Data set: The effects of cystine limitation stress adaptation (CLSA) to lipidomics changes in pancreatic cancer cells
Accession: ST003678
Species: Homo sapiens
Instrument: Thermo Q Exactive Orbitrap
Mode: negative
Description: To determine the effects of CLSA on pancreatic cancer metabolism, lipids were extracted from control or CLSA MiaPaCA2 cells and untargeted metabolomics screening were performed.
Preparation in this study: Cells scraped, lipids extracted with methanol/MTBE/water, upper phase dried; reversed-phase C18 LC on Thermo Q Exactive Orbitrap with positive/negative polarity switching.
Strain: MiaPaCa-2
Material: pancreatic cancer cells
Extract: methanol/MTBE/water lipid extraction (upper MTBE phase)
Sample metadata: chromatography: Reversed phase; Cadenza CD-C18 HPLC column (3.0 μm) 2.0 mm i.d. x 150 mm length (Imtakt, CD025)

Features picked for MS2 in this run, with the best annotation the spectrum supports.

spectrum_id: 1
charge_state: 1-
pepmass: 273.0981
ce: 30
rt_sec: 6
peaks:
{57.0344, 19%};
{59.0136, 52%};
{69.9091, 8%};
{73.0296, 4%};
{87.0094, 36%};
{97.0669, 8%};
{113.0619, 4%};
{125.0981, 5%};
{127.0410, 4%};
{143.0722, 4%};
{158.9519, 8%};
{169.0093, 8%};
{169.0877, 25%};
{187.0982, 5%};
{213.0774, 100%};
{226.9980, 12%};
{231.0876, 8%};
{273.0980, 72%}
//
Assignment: Composition C12H17O7-; not identified further. Estimated probability 0.99.
Fragment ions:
- 57.0344 C3H5O-
- 59.0136 C2H3O2-
- 73.0296 C3H5O2-
- 87.0094 C3H3O3-
- 97.0669 C6H9O-
- 113.0619 C6H9O2-
- 125.0981 C8H13O-
- 127.0410 C6H7O3-
- 143.0722 C7H11O3-
- 169.0877 C9H13O3-
- 187.0982 C9H15O4- (C3H2O3 lost)
- 213.0774 C10H13O5- (C2H4O2 lost)
- 231.0876 C10H15O6- (C2H2O lost)
- 273.0980 precursor

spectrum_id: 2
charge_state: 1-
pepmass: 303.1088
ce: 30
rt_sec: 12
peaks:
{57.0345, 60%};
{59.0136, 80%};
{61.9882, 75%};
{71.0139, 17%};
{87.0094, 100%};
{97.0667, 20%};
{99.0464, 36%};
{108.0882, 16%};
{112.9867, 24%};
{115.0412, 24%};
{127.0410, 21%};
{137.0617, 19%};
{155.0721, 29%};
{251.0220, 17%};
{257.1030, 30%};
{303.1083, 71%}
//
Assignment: Composition C13H19O8-; not identified further. Estimated probability 0.91.
Fragment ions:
- 57.0345 C3H5O-
- 59.0136 C2H3O2-
- 71.0139 C3H3O2-
- 87.0094 C3H3O3-
- 97.0667 C6H9O-
- 127.0410 C6H7O3-
- 137.0617 C8H9O2-
- 155.0721 C8H11O3-
- 257.1030 C12H17O6- (CH2O2 lost)
- 303.1083 precursor

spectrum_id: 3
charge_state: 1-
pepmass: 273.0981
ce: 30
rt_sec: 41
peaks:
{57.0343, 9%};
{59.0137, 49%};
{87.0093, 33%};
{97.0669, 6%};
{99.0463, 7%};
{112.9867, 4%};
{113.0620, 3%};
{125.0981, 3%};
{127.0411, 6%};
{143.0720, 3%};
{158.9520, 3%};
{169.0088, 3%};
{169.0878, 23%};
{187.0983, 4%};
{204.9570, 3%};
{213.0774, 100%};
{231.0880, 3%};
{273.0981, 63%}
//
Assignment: Composition C12H17O7-; not identified further. Estimated probability 0.99.
Fragment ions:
- 57.0343 C3H5O-
- 59.0137 C2H3O2-
- 87.0093 C3H3O3-
- 97.0669 C6H9O-
- 127.0411 C6H7O3-
- 169.0878 C9H13O3-
- 213.0774 C10H13O5- (C2H4O2 lost)
- 273.0981 precursor

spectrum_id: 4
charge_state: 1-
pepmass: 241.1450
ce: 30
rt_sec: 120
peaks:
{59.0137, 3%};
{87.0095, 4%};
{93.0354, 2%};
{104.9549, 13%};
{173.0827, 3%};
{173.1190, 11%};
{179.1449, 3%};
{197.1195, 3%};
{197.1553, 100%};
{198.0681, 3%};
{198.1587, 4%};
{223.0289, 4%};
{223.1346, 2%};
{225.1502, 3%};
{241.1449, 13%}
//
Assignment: C13H21O4-; most likely C13H22O4 as [M-H]-. No structure assigned. Estimated probability 0.95.
Fragment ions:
- 173.1190 C9H17O3- (C4H4O lost)
- 197.1553 C12H21O2- (CO2 lost)
- 241.1449 precursor

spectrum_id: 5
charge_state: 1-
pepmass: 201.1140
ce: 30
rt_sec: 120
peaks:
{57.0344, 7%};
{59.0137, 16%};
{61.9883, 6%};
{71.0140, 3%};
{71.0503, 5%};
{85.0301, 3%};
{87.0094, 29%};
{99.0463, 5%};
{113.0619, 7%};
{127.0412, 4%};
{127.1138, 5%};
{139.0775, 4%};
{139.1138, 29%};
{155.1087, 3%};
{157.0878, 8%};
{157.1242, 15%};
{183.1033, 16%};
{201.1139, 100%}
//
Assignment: Composition C10H17O4-; not identified further. Estimated probability 1.00.
Fragment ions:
- 57.0344 C3H5O-
- 59.0137 C2H3O2-
- 71.0140 C3H3O2-
- 71.0503 C4H7O-
- 85.0301 C4H5O2-
- 87.0094 C3H3O3-
- 113.0619 C6H9O2- (C4H8O2 lost)
- 127.0412 C6H7O3- (C4H10O lost)
- 127.1138 C8H15O- (C2H2O3 lost)
- 139.0775 C8H11O2- (C2H6O2 lost)
- 139.1138 C9H15O- (CH2O3 lost)
- 155.1087 C9H15O2- (CH2O2 lost)
- 157.0878 C8H13O3- (C2H4O lost)
- 157.1242 C9H17O2- (CO2 lost)
- 183.1033 C10H15O3- (H2O lost)
- 201.1139 precursor

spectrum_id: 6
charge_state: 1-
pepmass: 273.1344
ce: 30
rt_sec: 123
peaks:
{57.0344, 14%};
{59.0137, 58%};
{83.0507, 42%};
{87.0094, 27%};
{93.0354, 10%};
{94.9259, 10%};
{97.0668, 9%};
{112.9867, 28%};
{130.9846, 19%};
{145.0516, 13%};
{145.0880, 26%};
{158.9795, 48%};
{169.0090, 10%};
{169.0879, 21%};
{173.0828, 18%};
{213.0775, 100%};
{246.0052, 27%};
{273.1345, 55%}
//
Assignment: Composition C13H21O6-; not identified further. Estimated probability 0.97.
Fragment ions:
- 57.0344 C3H5O-
- 59.0137 C2H3O2-
- 83.0507 C5H7O-
- 87.0094 C3H3O3-
- 93.0354 C6H5O-
- 97.0668 C6H9O-
- 145.0516 C6H9O4-
- 145.0880 C7H13O3-
- 169.0879 C9H13O3-
- 173.0828 C8H13O4-
- 213.0775 C10H13O5- (C3H8O lost)
- 273.1345 precursor

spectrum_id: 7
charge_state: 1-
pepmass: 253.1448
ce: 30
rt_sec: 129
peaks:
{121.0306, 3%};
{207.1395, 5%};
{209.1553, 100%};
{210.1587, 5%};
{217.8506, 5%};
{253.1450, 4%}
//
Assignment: Composition C14H21O4-; not identified further. Estimated probability 1.00.
Fragment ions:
- 207.1395 C13H19O2- (CH2O2 lost)
- 209.1553 C13H21O2- (CO2 lost)
- 253.1450 precursor

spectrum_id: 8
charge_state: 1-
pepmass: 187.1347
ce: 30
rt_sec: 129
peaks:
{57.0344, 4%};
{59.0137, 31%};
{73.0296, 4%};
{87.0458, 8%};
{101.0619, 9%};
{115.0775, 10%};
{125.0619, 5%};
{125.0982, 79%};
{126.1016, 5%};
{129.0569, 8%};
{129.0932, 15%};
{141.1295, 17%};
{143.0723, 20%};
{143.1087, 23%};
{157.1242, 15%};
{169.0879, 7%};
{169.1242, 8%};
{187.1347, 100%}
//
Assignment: Composition C10H19O3-; not identified further. Estimated probability 0.90.
Fragment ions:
- 57.0344 C3H5O-
- 59.0137 C2H3O2-
- 73.0296 C3H5O2-
- 87.0458 C4H7O2-
- 101.0619 C5H9O2- (C5H10O lost)
- 115.0775 C6H11O2- (C4H8O lost)
- 125.0619 C7H9O2- (C3H10O lost)
- 125.0982 C8H13O- (C2H6O2 lost)
- 129.0932 C7H13O2- (C3H6O lost)
- 141.1295 C9H17O- (CH2O2 lost)
- 143.0723 C7H11O3- (C3H8 lost)
- 143.1087 C8H15O2- (C2H4O lost)
- 157.1242 C9H17O2- (CH2O lost)
- 169.1242 C10H17O2- (H2O lost)
- 187.1347 precursor

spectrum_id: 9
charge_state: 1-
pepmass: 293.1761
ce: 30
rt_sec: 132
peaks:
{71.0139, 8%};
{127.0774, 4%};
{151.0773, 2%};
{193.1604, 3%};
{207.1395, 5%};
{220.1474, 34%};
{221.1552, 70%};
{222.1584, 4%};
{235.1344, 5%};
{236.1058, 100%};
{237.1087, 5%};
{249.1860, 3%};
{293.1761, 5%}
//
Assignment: [M-H]-, C17H26O4, CCCCCC(O)CC(=O)CCc1ccc(O)c(OC)c1, 6-Gingerol [level 2] The spectrum does not separate it from Embelin (CCCCCCCC=CCCc1c(O)c(O)cc(O)c1O). Compound class: Benzenoids > Phenols.
Fragment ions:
- 71.0139 C3H3O2-
- 127.0774 C7H11O2-
- 151.0773 C9H11O2-
- 193.1604 C13H21O-
- 207.1395 C13H19O2- (C4H6O2 lost)
- 220.1474 C14H20O2-•
- 221.1552 C14H21O2- (C3H4O2 lost)
- 235.1344 C14H19O3- (C3H6O lost)
- 236.1058 C13H16O4-•
- 293.1761 precursor

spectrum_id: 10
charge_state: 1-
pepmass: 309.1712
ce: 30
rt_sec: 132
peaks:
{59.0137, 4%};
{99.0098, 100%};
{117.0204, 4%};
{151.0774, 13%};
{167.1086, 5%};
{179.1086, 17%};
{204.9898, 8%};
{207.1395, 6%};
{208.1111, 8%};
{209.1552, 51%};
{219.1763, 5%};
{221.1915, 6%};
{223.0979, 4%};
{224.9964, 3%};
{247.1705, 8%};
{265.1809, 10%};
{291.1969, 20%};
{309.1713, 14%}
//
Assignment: Composition C17H25O5-; not identified further. Estimated probability 0.96.
Fragment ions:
- 99.0098 C4H3O3-
- 151.0774 C9H11O2-
- 167.1086 C10H15O2-
- 179.1086 C11H15O2-
- 207.1395 C13H19O2-
- 209.1552 C13H21O2-
- 219.1763 C15H23O- (C2H2O4 lost)
- 221.1915 C15H25O- (C2O4 lost)
- 247.1705 C16H23O2- (CH2O3 lost)
- 265.1809 C16H25O3- (CO2 lost)
- 309.1713 precursor

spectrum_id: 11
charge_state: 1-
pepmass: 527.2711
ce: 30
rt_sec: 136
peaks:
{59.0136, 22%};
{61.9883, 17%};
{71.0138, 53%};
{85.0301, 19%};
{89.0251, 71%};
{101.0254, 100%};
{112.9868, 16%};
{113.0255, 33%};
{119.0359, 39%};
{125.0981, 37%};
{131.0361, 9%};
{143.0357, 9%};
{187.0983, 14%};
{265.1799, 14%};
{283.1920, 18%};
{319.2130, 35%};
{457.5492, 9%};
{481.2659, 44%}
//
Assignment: Composition C23H43O13-; not identified further. Class: Fatty Acyls. Estimated probability 0.99.
Fragment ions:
- 59.0136 C2H3O2-
- 71.0138 C3H3O2-
- 85.0301 C4H5O2-
- 89.0251 C3H5O3-
- 101.0254 C4H5O3-
- 113.0255 C5H5O3-
- 119.0359 C4H7O4-
- 125.0981 C8H13O-
- 143.0357 C6H7O4-
- 187.0983 C9H15O4-
- 283.1920 C16H27O4-
- 319.2130 C16H31O6-
- 481.2659 C22H41O11- (CH2O2 lost)

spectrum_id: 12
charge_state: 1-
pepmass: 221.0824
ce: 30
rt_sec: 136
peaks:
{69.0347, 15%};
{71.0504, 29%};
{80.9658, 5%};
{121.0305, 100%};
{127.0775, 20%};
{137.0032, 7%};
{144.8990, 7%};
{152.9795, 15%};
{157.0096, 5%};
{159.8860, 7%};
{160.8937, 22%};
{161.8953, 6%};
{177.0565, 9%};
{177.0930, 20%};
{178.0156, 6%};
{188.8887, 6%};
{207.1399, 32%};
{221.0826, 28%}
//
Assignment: C12H13O4-; most likely C12H14O4 as [M-H]-. No structure assigned. Class: Benzene and substituted derivatives. Estimated probability 0.94.
Fragment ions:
- 69.0347 C4H5O-
- 71.0504 C4H7O-
- 121.0305 C7H5O2-
- 177.0565 C10H9O3- (C2H4O lost)
- 177.0930 C11H13O2- (CO2 lost)
- 221.0826 precursor
Chance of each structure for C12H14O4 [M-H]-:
- Monobutyl phthalate, CCCCOC(=O)c1ccccc1C(=O)O 10%
- something else 90%

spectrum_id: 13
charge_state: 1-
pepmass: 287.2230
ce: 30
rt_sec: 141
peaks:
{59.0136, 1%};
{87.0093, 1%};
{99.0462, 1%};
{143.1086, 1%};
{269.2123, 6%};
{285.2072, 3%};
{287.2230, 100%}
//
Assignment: C16H31O4-; most likely C16H32O4 as [M-H]-. No structure assigned. Class: Fatty Acyls. Estimated probability 0.97.
Fragment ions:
- 59.0136 C2H3O2-
- 87.0093 C3H3O3-
- 99.0462 C5H7O2-
- 143.1086 C8H15O2-
- 269.2123 C16H29O3- (H2O lost)
- 287.2230 precursor
Chance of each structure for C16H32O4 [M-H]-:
- 9,10-Dihydroxyhexadecanoic acid, CCCCCCC(O)C(O)CCCCCCCC(=O)O 6%
- 9,16-dihydroxy-palmitic acid, O=C(O)CCCCCCCC(O)CCCCCCCO 5%
- 8,16-dihydroxyhexadecanoic acid, O=C(O)CCCCCCC(O)CCCCCCCCO 3%
- 10,16-dihydroxyhexadecanoic acid, O=C(O)CCCCCCCCC(O)CCCCCCO 3%
- something else 83%

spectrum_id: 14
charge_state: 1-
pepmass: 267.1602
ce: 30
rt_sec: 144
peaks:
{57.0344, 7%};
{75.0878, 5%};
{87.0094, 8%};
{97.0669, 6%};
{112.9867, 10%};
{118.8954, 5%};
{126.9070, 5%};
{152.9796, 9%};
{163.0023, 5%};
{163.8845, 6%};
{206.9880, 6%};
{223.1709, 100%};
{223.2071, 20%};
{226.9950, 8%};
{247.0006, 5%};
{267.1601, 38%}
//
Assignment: Composition C15H23O4-; not identified further. Estimated probability 0.91.
Fragment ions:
- 57.0344 C3H5O-
- 87.0094 C3H3O3-
- 97.0669 C6H9O-
- 223.1709 C14H23O2- (CO2 lost)
- 267.1601 precursor

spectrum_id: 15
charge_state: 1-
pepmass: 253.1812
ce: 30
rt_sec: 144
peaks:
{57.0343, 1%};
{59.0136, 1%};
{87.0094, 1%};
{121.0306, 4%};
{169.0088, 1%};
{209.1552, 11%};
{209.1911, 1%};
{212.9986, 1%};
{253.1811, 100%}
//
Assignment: Composition C15H25O3-; not identified further. Estimated probability 1.00.
Fragment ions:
- 57.0343 C3H5O-
- 59.0136 C2H3O2-
- 87.0094 C3H3O3-
- 121.0306 C7H5O2-
- 209.1552 C13H21O2- (C2H4O lost)
- 209.1911 C14H25O- (CO2 lost)
- 253.1811 precursor

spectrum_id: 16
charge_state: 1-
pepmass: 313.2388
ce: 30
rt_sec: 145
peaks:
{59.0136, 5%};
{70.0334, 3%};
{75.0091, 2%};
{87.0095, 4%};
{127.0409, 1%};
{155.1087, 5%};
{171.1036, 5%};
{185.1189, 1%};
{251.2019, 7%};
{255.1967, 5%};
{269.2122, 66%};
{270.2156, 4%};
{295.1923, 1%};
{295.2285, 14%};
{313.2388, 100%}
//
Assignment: C18H33O4-; most likely C18H34O4 as [M-H]-. No structure assigned. Estimated probability 0.95.
Fragment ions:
- 59.0136 C2H3O2-
- 87.0095 C3H3O3-
- 155.1087 C9H15O2-
- 171.1036 C9H15O3-
- 251.2019 C16H27O2- (C2H6O2 lost)
- 255.1967 C15H27O3- (C3H6O lost)
- 269.2122 C16H29O3- (C2H4O lost)
- 295.2285 C18H31O3- (H2O lost)
- 313.2388 precursor

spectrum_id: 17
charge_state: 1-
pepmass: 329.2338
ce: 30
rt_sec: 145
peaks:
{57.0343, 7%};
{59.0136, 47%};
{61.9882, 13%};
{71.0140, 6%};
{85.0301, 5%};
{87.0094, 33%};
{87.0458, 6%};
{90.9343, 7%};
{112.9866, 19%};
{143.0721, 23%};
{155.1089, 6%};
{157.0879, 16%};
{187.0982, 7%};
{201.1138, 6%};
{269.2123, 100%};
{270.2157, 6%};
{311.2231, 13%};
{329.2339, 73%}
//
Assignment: Ion formula probably C18H33O5-. Estimated probability 0.89.
Fragment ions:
- 57.0343 C3H5O-
- 59.0136 C2H3O2-
- 71.0140 C3H3O2-
- 85.0301 C4H5O2-
- 87.0094 C3H3O3-
- 87.0458 C4H7O2-
- 143.0721 C7H11O3-
- 155.1089 C9H15O2-
- 157.0879 C8H13O3-
- 187.0982 C9H15O4-
- 201.1138 C10H17O4-
- 269.2123 C16H29O3- (C2H4O2 lost)
- 311.2231 C18H31O4- (H2O lost)
- 329.2339 precursor

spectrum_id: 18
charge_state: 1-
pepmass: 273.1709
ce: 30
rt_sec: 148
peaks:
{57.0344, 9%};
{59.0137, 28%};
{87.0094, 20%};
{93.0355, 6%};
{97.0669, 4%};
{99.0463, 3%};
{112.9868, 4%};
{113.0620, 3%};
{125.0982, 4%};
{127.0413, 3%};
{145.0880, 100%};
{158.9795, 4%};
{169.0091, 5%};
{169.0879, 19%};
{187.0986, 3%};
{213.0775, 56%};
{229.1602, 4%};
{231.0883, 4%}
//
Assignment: Composition C14H25O5-; not identified further. Estimated probability 0.98.
Fragment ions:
- 57.0344 C3H5O-
- 59.0137 C2H3O2-
- 87.0094 C3H3O3-
- 93.0355 C6H5O-
- 145.0880 C7H13O3-
- 169.0879 C9H13O3-

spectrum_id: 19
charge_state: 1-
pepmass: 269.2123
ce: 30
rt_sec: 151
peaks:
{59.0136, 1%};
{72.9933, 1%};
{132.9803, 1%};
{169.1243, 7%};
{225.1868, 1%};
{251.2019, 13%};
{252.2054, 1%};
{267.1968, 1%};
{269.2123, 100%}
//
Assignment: Composition C16H29O3-; not identified further. Class: Fatty Acyls. Estimated probability 1.00.
Fragment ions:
- 59.0136 C2H3O2-
- 169.1243 C10H17O2-
- 225.1868 C14H25O2- (C2H4O lost)
- 251.2019 C16H27O2- (H2O lost)
- 269.2123 precursor

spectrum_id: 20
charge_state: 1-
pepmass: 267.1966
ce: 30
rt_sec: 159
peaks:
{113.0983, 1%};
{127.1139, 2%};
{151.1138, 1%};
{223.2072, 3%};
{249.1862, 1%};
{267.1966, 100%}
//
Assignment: C16H27O3-; most likely C16H28O3 as [M-H]-. No structure assigned. Estimated probability 0.90.
Fragment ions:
- 113.0983 C7H13O-
- 127.1139 C8H15O-
- 151.1138 C10H15O-
- 223.2072 C15H27O- (CO2 lost)
- 249.1862 C16H25O2- (H2O lost)
- 267.1966 precursor

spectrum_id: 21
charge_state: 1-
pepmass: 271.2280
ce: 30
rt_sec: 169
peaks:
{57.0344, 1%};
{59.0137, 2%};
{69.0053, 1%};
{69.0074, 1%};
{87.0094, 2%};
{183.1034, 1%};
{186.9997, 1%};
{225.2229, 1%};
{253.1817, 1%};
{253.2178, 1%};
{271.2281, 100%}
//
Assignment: Composition C16H31O3-; not identified further. Estimated probability 0.96.
Fragment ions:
- 57.0344 C3H5O-
- 59.0137 C2H3O2-
- 87.0094 C3H3O3-
- 225.2229 C15H29O- (CH2O2 lost)
- 253.2178 C16H29O2- (H2O lost)
- 271.2281 precursor

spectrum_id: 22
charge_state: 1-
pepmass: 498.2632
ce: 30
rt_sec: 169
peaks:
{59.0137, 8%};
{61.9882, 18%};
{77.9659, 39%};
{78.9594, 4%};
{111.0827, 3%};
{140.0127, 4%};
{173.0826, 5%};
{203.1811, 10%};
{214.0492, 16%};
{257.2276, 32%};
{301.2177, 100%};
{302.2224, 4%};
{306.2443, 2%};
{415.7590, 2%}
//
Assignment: Fragments are those of a lysophosphatidylethanolamine. Mass fits LPE 20:5, C25H42NO7P, as [M-H]-. Double-bond position and branching are not determined.
Fragment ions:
- 59.0137 C2H3O2-
- 78.9594 O3P-
- 173.0826 C8H13O4-
- 203.1811 C15H23-
- 214.0492 C5H13NO6P-
- 257.2276 C19H29-
- 301.2177 C20H29O2-

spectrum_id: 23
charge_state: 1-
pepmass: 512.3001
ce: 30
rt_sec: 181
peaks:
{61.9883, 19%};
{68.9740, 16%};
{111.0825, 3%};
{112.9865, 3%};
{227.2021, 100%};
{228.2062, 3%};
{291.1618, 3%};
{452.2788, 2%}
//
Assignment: Composition C23H47NO9P-; not identified further. Class: Glycerophospholipids. Estimated probability 0.99.
Fragment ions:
- 227.2021 C14H27O2-

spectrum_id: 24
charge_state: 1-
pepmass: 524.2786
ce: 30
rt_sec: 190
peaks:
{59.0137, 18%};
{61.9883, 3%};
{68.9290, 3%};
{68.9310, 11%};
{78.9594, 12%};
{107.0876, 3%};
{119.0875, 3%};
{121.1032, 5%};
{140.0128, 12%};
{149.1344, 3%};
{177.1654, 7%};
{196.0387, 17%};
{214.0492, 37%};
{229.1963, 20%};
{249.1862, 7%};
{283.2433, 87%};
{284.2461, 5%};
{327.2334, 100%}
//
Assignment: Lipid: LPE 22:6 (C27H44NO7P, [M-H]-).
Fragment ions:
- 59.0137 C2H3O2-
- 78.9594 O3P-
- 121.1032 C9H13-
- 140.0128 C2H7NO4P-
- 177.1654 C13H21-
- 196.0387 C5H11NO5P-
- 214.0492 C5H13NO6P-
- 229.1963 C17H25-
- 249.1862 C16H25O2-
- 283.2433 C21H31-
- 327.2334 C22H31O2-

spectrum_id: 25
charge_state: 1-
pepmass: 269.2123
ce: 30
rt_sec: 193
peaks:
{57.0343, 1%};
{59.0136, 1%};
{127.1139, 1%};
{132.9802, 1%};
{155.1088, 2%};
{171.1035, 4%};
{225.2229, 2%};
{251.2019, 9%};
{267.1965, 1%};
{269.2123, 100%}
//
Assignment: Composition C16H29O3-; not identified further. Class: Fatty Acyls. Estimated probability 1.00.
Fragment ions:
- 57.0343 C3H5O-
- 59.0136 C2H3O2-
- 127.1139 C8H15O-
- 155.1088 C9H15O2-
- 171.1035 C9H15O3- (C7H14 lost)
- 225.2229 C15H29O- (CO2 lost)
- 251.2019 C16H27O2- (H2O lost)
- 269.2123 precursor

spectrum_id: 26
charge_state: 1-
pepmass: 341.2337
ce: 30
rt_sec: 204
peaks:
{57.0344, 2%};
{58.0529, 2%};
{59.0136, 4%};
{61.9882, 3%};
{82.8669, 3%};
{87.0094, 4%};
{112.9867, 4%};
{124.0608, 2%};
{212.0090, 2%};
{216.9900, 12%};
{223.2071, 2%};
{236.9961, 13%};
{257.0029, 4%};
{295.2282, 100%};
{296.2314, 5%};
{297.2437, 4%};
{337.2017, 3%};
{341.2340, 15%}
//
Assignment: Composition C19H33O5-; not identified further. Estimated probability 0.96.
Fragment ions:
- 295.2282 C18H31O3- (CH2O2 lost)
- 341.2340 precursor

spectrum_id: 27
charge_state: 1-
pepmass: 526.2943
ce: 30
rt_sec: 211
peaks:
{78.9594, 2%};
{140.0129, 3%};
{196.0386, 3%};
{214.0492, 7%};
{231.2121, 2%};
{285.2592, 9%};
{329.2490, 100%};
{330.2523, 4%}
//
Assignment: Level 3: LPE 22:5 | C27H46NO7P | [M-H]-. The chain is known only by its carbons and double bonds.
Fragment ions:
- 214.0492 C5H13NO6P-
- 285.2592 C21H33-
- 329.2490 C22H33O2-

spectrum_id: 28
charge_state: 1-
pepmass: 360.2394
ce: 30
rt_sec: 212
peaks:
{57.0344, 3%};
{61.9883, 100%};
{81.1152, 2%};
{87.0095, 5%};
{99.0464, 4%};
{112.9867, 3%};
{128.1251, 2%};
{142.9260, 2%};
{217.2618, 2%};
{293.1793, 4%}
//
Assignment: Composition C18H34NO6-; not identified further. Estimated probability 0.95.
Fragment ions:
- 87.0095 C3H3O3-

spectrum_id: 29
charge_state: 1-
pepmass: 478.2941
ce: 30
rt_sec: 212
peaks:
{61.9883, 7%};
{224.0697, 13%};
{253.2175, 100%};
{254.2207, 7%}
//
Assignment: C23H45NO7P-; most likely C23H46NO7P as [M-H]-. No structure assigned. Class: Glycerophospholipids. Estimated probability 0.99.
Fragment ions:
- 224.0697 C7H15NO5P-
- 253.2175 C16H29O2-
Chance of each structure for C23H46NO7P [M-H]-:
- CCCCCCC=CCCCCCCCC(=O)OCC(O)COP(=O)(O)OCCN(C)C (in silico) 15%
- something else 85%
